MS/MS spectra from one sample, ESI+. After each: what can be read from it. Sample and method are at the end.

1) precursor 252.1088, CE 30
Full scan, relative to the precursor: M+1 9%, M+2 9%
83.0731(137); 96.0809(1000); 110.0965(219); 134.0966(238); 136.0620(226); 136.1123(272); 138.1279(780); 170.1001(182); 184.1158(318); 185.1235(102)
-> Ion formula C10H22NO2S2+; adduct and structure open. This ion alone may not settle the call. Confidence 0.93. It comes off at 0.4 min.
Peak formulas, by exact mass: 96.0809 = C6H10N+; 110.0965 = C7H12N+; 134.0966 = C9H12N+; 136.1123 = C9H14N+; 138.1279 = C9H16N+; 170.1001 = C9H16NS+ (CH6O2S lost); 184.1158 = C10H18NS+ (H4O2S lost)

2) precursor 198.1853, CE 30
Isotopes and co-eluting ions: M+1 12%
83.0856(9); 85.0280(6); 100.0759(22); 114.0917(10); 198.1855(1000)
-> Ion formula C12H24NO+; adduct and structure open. Confidence 0.98. It comes off at 0.4 min.
Peak formulas, by exact mass: 83.0856 = C6H11+; 100.0759 = C5H10NO+ (C7H14 lost); 114.0917 = C6H12NO+ (C6H12 lost); 198.1855 = C12H24NO+ precursor

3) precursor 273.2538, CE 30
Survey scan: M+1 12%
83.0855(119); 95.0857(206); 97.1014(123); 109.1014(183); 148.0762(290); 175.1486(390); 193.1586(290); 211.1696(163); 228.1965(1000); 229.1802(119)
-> Ion formula C15H33N2O2+; adduct and structure open. This ion alone may not settle the call. Confidence 0.91. It comes off at 0.5 min.
Peak formulas, by exact mass: 83.0855 = C6H11+; 95.0857 = C7H11+; 97.1014 = C7H13+; 109.1014 = C8H13+; 228.1965 = C13H26NO2+ (C2H7N lost)

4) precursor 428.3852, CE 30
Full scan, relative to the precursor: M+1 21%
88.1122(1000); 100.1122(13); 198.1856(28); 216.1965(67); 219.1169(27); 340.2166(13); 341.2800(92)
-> C24H50N3O3+ fits the precursor and fragments; [M+H]+ of C24H49N3O3. Structure not assigned. It comes off at 0.7 min.
Peak formulas, by exact mass: 88.1122 = C5H14N+; 216.1965 = C12H26NO2+; 341.2800 = C19H37N2O3+ (C5H13N lost)

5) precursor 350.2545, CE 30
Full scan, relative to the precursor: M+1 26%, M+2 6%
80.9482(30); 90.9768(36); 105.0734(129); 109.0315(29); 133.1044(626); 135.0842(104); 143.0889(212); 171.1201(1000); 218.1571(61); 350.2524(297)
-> Not annotated. It comes off at 0.8 min.

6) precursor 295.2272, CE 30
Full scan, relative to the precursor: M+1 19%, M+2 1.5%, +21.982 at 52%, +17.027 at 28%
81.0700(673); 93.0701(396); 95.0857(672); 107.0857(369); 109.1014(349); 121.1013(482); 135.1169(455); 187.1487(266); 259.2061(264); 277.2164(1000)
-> Ion formula C18H31O3+; adduct and structure open. Confidence 1.00. It comes off at 1.1 min.
Peak formulas, by exact mass: 81.0700 = C6H9+; 93.0701 = C7H9+; 95.0857 = C7H11+; 107.0857 = C8H11+; 109.1014 = C8H13+; 135.1169 = C10H15+; 259.2061 = C18H27O+ (2 H2O lost); 277.2164 = C18H29O2+ (H2O lost)

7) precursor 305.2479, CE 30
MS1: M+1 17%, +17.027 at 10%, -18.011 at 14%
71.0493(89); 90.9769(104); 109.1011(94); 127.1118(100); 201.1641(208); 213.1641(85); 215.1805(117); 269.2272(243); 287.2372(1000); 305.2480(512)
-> Likely formula C20H32O2 ([M+H]+, ion C20H33O2+). Confidence 0.85. It comes off at 1.5 min.
Candidates for C20H32O2 [M+H]+, with the chance of each: 8% C=C1CCC(C(C)CCC(=O)C(C)C)C(O)C2C(C)=CCC12; 4% C=C1CCC(=O)C(C)CCC2C1CC2(C)CCC(=O)C(C)C; 88% not listed
Peak formulas, by exact mass: 71.0493 = C4H7O+; 109.1011 = C8H13+; 127.1118 = C8H15O+; 201.1641 = C15H21+; 215.1805 = C16H23+ (C4H10O2 lost); 269.2272 = C20H29+ (2 H2O lost); 287.2372 = C20H31O+ (H2O lost); 305.2480 = C20H33O2+ precursor

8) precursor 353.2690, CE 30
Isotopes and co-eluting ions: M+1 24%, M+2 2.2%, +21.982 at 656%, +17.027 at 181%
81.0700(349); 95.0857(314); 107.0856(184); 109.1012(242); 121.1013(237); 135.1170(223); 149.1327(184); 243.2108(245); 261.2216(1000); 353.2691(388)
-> Ion formula C21H37O4+; adduct and structure open. Class: Fatty Acyls. Confidence 1.00. It comes off at 1.7 min.
Peak formulas, by exact mass: 81.0700 = C6H9+; 95.0857 = C7H11+; 107.0856 = C8H11+; 109.1012 = C8H13+; 135.1170 = C10H15+; 149.1327 = C11H17+; 243.2108 = C18H27+; 261.2216 = C18H29O+ (C3H8O3 lost); 353.2691 = C21H37O4+ precursor

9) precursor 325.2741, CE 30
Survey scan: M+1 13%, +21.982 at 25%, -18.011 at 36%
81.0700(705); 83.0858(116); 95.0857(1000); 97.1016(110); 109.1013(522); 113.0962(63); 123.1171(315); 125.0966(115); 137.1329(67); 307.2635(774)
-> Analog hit: FA 20:2 | [M+H-H2O]+ | delta +34.0055 | +H2O2. (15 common, 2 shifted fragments) Ion formula C20H37O3+. The scaffold is a hypothesis. It comes off at 2.0 min.
Peak formulas, by exact mass: 81.0700 = C6H9+; 83.0858 = C6H11+; 95.0857 = C7H11+; 97.1016 = C7H13+; 109.1013 = C8H13+; 113.0962 = C7H13O+; 123.1171 = C9H15+; 137.1329 = C10H17+; 307.2635 = C20H35O2+ (H2O lost)

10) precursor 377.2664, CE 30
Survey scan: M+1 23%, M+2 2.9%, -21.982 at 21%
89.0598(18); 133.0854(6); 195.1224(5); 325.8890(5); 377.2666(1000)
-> [M+Na]+ of MG 18:2, C21H38O4. This ion alone may not settle the call. Confidence 0.92. It comes off at 2.2 min.

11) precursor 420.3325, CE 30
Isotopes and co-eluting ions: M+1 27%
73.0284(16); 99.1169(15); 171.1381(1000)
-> Ion formula C22H46NO6+; adduct and structure open. Confidence 0.97. It comes off at 2.3 min.
Peak formulas, by exact mass: 171.1381 = C10H19O2+

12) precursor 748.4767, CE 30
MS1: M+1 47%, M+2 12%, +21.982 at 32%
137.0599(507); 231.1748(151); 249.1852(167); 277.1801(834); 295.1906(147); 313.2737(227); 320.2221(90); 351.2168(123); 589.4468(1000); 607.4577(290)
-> Best ion formula, uncertain: C38H71NO11P+. Confidence 0.52. It comes off at 2.8 min.
Peak formulas, by exact mass: 137.0599 = C8H9O2+; 231.1748 = C16H23O+; 249.1852 = C16H25O2+; 277.1801 = C17H25O3+; 295.1906 = C17H27O4+; 313.2737 = C19H37O3+; 320.2221 = C19H30NO3+; 351.2168 = C20H31O5+; 589.4468 = C36H61O6+; 607.4577 = C36H63O7+

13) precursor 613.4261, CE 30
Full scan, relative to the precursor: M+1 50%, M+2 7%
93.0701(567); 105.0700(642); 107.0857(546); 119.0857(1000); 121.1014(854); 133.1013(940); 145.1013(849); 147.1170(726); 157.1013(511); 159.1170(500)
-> Best ion formula, uncertain: C41H57O4+. Confidence 0.72. It comes off at 3.5 min.
Peak formulas, by exact mass: 93.0701 = C7H9+; 105.0700 = C8H9+; 107.0857 = C8H11+; 119.0857 = C9H11+; 133.1013 = C10H13+; 145.1013 = C11H13+; 147.1170 = C11H15+; 157.1013 = C12H13+; 159.1170 = C12H15+

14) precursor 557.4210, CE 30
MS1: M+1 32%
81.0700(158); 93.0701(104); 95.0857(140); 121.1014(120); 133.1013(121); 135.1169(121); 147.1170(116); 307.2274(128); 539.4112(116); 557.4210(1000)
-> Ion formula C35H57O5+; adduct and structure open. Confidence 0.98. It comes off at 3.5 min.
Peak formulas, by exact mass: 81.0700 = C6H9+; 93.0701 = C7H9+; 95.0857 = C7H11+; 133.1013 = C10H13+; 135.1169 = C10H15+; 147.1170 = C11H15+; 307.2274 = C19H31O3+; 539.4112 = C35H55O4+ (H2O lost); 557.4210 = C35H57O5+ precursor

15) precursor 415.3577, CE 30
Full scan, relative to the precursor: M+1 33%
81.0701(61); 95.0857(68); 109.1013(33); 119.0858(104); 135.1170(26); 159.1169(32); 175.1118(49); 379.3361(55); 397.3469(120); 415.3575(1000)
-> Likely formula C28H46O2 ([M+H]+, ion C28H47O2+). Class: Steroids and steroid derivatives. Confidence 0.83. It comes off at 3.5 min.
Candidates for C28H46O2 [M+H]+, with the chance of each: 12% 7-Ketocampesterol, CC(C)C(C)CCC(C)C1CCC2C3C(=O)C=C4CC(O)CCC4(C)C3CCC12C; 10% CC(C)C(C)CCC(C)C1CCC2C3C(C=O)=C4CC(O)CCC4(C)C3CCC12C; 4% 5a-Campestan-3,6-dion, CC(C)C(C)CCC(C)C1CCC2C3CC(=O)C4CC(=O)CCC4(C)C3CCC12C; 4% CCC(CCCC1CCC2C3C(=O)C=C4CC(O)CCC4(C)C3CCC12C)C(C)C; 3% CC(CCCC(C)(C)C)C1CCC2C3C(=O)C=C4CC(O)CCC4(C)C3CCC12C; 67% not listed
Peak formulas, by exact mass: 81.0701 = C6H9+; 95.0857 = C7H11+; 109.1013 = C8H13+; 119.0858 = C9H11+; 135.1170 = C10H15+; 159.1169 = C12H15+; 175.1118 = C12H15O+; 379.3361 = C28H43+ (2 H2O lost); 397.3469 = C28H45O+ (H2O lost); 415.3575 = C28H47O2+ precursor

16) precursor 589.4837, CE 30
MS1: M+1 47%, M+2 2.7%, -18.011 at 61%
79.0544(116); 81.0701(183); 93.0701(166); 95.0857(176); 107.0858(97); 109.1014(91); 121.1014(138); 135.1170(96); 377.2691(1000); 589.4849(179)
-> Likely formula C37H64O5 ([M+H]+, ion C37H65O5+). Class: Glycerolipids. Confidence 0.93. It comes off at 3.7 min.
Peak formulas, by exact mass: 79.0544 = C6H7+; 81.0701 = C6H9+; 93.0701 = C7H9+; 95.0857 = C7H11+; 107.0858 = C8H11+; 109.1014 = C8H13+; 135.1170 = C10H15+; 377.2691 = C23H37O4+; 589.4849 = C37H65O5+ precursor

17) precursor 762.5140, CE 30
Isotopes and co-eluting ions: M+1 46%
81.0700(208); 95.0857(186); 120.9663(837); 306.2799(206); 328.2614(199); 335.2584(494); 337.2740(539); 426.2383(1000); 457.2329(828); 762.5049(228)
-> Level 4: C43H72NO10+. It comes off at 3.8 min.
Peak formulas, by exact mass: 81.0700 = C6H9+; 95.0857 = C7H11+; 306.2799 = C20H36NO+; 335.2584 = C21H35O3+; 337.2740 = C21H37O3+

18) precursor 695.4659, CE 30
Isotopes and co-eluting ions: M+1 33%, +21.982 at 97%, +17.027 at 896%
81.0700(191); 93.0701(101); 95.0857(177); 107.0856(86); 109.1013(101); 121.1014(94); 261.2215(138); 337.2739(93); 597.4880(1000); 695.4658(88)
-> Likely formula C39H67O8P ([M+H]+, ion C39H68O8P+). Class: Glycerophospholipids. Confidence 0.96. It comes off at 4.1 min.
Peak formulas, by exact mass: 81.0700 = C6H9+; 93.0701 = C7H9+; 95.0857 = C7H11+; 107.0856 = C8H11+; 109.1013 = C8H13+; 261.2215 = C18H29O+; 337.2739 = C21H37O3+; 597.4880 = C39H65O4+ (H3PO4 lost); 695.4658 = C39H68O8P+ precursor

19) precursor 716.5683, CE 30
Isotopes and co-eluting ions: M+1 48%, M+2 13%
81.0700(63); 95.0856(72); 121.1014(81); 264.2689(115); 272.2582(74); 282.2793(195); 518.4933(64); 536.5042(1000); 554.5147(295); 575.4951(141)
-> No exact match. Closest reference: HexCer 34:0;O4 ([M+H]+ 734.5777), shifted by -18.0106 (-H2O). (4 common, 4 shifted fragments) Ion formula C40H78NO9+. The formula is firmer than the structure. It comes off at 4.7 min.
Peak formulas, by exact mass: 264.2689 = C18H34N+; 272.2582 = C16H34NO2+; 282.2793 = C18H36NO+; 518.4933 = C34H64NO2+; 536.5042 = C34H66NO3+

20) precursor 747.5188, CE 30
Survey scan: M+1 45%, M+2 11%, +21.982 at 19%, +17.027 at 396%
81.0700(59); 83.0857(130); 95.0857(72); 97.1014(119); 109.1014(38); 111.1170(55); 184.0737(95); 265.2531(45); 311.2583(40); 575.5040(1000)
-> Best ion formula, uncertain: C40H76O10P+. It comes off at 4.7 min.
Peak formulas, by exact mass: 81.0700 = C6H9+; 83.0857 = C6H11+; 95.0857 = C7H11+; 97.1014 = C7H13+; 111.1170 = C8H15+; 265.2531 = C18H33O+; 575.5040 = C37H67O4+

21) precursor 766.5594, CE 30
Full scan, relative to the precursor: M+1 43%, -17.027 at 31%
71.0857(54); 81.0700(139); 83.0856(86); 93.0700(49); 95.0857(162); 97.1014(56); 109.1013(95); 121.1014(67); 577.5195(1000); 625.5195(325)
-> Ion formula C40H81NO10P+; adduct and structure open. Class: Glycerophospholipids. Confidence 0.98. It comes off at 4.9 min.
Peak formulas, by exact mass: 71.0857 = C5H11+; 81.0700 = C6H9+; 83.0856 = C6H11+; 93.0700 = C7H9+; 95.0857 = C7H11+; 97.1014 = C7H13+; 109.1013 = C8H13+; 577.5195 = C37H69O4+

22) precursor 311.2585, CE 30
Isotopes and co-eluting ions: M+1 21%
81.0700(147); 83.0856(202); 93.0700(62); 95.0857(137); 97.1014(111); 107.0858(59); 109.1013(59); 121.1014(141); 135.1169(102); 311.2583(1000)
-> Ion formula C19H35O3+; adduct and structure open. Class: Glycerolipids. Confidence 1.00. It comes off at 5.5 min.
Peak formulas, by exact mass: 81.0700 = C6H9+; 83.0856 = C6H11+; 93.0700 = C7H9+; 95.0857 = C7H11+; 97.1014 = C7H13+; 107.0858 = C8H11+; 109.1013 = C8H13+; 135.1169 = C10H15+; 311.2583 = C19H35O3+ precursor

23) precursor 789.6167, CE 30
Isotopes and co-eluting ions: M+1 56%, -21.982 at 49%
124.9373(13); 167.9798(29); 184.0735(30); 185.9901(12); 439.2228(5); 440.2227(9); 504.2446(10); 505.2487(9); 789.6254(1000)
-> Unassigned. It comes off at 5.8 min.

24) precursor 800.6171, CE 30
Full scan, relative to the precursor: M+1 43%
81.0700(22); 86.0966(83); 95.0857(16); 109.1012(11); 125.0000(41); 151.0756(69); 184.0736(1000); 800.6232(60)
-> Ion formula C45H87NO8P+; adduct and structure open. Class: Glycerophospholipids. Confidence 1.00. It comes off at 5.8 min.
Peak formulas, by exact mass: 86.0966 = C5H12N+; 125.0000 = C2H6O4P+; 151.0756 = C9H11O2+; 184.0736 = C5H15NO4P+; 800.6232 = C45H87NO8P+ precursor

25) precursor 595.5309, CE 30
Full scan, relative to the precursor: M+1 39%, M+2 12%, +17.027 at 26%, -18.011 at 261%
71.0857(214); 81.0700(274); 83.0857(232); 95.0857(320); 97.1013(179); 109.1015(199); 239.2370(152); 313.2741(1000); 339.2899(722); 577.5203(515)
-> Likely formula C37H70O5 ([M+H]+, ion C37H71O5+). Class: Glycerolipids. Confidence 1.00. It comes off at 6.0 min.
Peak formulas, by exact mass: 71.0857 = C5H11+; 81.0700 = C6H9+; 83.0857 = C6H11+; 95.0857 = C7H11+; 97.1013 = C7H13+; 109.1015 = C8H13+; 239.2370 = C16H31O+; 313.2741 = C19H37O3+; 339.2899 = C21H39O3+; 577.5203 = C37H69O4+ (H2O lost)

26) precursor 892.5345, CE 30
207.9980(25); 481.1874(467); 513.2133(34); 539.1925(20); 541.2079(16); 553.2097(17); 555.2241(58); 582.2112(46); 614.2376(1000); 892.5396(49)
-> Unassigned. It comes off at 6.5 min.

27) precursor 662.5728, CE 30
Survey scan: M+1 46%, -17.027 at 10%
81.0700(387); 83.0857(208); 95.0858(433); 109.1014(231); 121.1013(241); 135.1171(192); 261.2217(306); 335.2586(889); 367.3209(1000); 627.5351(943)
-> Fragments are those of a diacylglycerol. Mass fits DG 18:3_20:1, C41H72O5, as [M+NH4]+. Chain lengths come from the fragments; sn-positions and double-bond positions are open. It comes off at 6.5 min.
Peak formulas, by exact mass: 81.0700 = C6H9+; 83.0857 = C6H11+; 95.0858 = C7H11+; 109.1014 = C8H13+; 135.1171 = C10H15+; 261.2217 = C18H29O+; 335.2586 = C21H35O3+; 367.3209 = C23H43O3+; 627.5351 = C41H71O4+ (H2O + NH3 lost)

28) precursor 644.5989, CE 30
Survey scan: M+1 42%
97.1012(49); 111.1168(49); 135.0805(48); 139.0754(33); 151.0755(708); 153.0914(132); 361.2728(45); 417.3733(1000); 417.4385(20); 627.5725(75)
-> Ion formula C42H78NO3+; adduct and structure open. Confidence 1.00. It comes off at 9.4 min.
Peak formulas, by exact mass: 97.1012 = C7H13+; 111.1168 = C8H15+; 135.0805 = C9H11O+; 151.0755 = C9H11O2+; 153.0914 = C9H13O2+; 417.3733 = C28H49O2+; 627.5725 = C42H75O3+ (NH3 lost)

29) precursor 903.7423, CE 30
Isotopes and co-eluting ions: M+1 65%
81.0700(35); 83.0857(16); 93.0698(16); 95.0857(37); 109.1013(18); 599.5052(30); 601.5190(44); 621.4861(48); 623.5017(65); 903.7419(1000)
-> Likely formula C57H100O6 ([M+Na]+, ion C57H100NaO6+). Class: Glycerolipids. Confidence 0.91. It comes off at 10.1 min.
Peak formulas, by exact mass: 81.0700 = C6H9+; 83.0857 = C6H11+; 93.0698 = C7H9+; 95.0857 = C7H11+; 109.1013 = C8H13+; 599.5052 = C39H67O4+; 621.4861 = C39H66NaO4+; 623.5017 = C39H68NaO4+; 903.7419 = C57H100NaO6+ precursor

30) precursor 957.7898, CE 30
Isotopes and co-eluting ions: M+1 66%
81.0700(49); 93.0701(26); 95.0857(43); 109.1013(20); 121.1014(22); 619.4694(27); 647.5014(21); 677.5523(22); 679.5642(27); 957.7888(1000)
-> Likely formula C61H106O6 ([M+Na]+, ion C61H106NaO6+). Class: Glycerolipids. Confidence 0.94. It comes off at 10.6 min.
Peak formulas, by exact mass: 81.0700 = C6H9+; 93.0701 = C7H9+; 95.0857 = C7H11+; 109.1013 = C8H13+; 619.4694 = C39H64NaO4+; 647.5014 = C41H68NaO4+; 677.5523 = C45H73O4+; 679.5642 = C43H76NaO4+; 957.7888 = C61H106NaO6+ precursor

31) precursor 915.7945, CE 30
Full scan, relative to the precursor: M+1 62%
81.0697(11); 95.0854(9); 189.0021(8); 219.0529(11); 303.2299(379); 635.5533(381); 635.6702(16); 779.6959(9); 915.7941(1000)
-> Unassigned. It comes off at 11.4 min.

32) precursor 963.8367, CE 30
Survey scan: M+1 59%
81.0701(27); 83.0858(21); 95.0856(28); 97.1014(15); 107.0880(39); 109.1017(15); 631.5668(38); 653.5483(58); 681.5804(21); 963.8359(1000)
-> Likely formula C61H112O6 ([M+Na]+, ion C61H112NaO6+). Class: Glycerolipids. Confidence 0.93. It comes off at 11.5 min.
Peak formulas, by exact mass: 81.0701 = C6H9+; 83.0858 = C6H11+; 95.0856 = C7H11+; 97.1014 = C7H13+; 109.1017 = C8H13+; 631.5668 = C41H75O4+; 653.5483 = C41H74NaO4+; 681.5804 = C43H78NaO4+; 963.8359 = C61H112NaO6+ precursor

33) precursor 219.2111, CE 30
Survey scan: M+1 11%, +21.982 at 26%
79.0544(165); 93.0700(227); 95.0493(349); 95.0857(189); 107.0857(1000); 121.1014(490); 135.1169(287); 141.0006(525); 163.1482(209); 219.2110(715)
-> Ion formula C16H27+; adduct and structure open. Confidence 0.99. It comes off at 11.7 min.
Peak formulas, by exact mass: 79.0544 = C6H7+; 93.0700 = C7H9+; 95.0857 = C7H11+; 107.0857 = C8H11+; 135.1169 = C10H15+ (C6H12 lost); 163.1482 = C12H19+ (C4H8 lost); 219.2110 = C16H27+ precursor

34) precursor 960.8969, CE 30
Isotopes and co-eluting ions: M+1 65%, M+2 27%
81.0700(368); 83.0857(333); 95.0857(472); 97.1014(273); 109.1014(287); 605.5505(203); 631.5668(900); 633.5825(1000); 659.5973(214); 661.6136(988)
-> Lipid: TG 58:2 (C61H114O6, [M+NH4]+). It comes off at 11.8 min.
Peak formulas, by exact mass: 81.0700 = C6H9+; 83.0857 = C6H11+; 95.0857 = C7H11+; 97.1014 = C7H13+; 109.1014 = C8H13+; 605.5505 = C39H73O4+; 631.5668 = C41H75O4+; 633.5825 = C41H77O4+; 659.5973 = C43H79O4+; 661.6136 = C43H81O4+

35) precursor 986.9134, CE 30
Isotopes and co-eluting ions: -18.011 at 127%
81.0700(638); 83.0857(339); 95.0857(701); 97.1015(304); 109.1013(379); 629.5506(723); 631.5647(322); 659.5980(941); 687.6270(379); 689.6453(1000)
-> Level 3: TG 60:3 | C63H116O6 | [M+NH4]+. Sum composition; the individual chains are not resolved. It comes off at 11.9 min.
Peak formulas, by exact mass: 81.0700 = C6H9+; 83.0857 = C6H11+; 95.0857 = C7H11+; 97.1015 = C7H13+; 109.1013 = C8H13+; 629.5506 = C41H73O4+; 659.5980 = C43H79O4+; 689.6453 = C45H85O4+

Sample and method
Organism or sample type: Arabidopsis thaliana
Acquired on: Thermo Q Exactive HF hybrid Orbitrap
Method: lipidomics, CSH C18, positive mode
Material: plant tissue
Dataset: Arabidopsis Nit1 knockout metabolomics
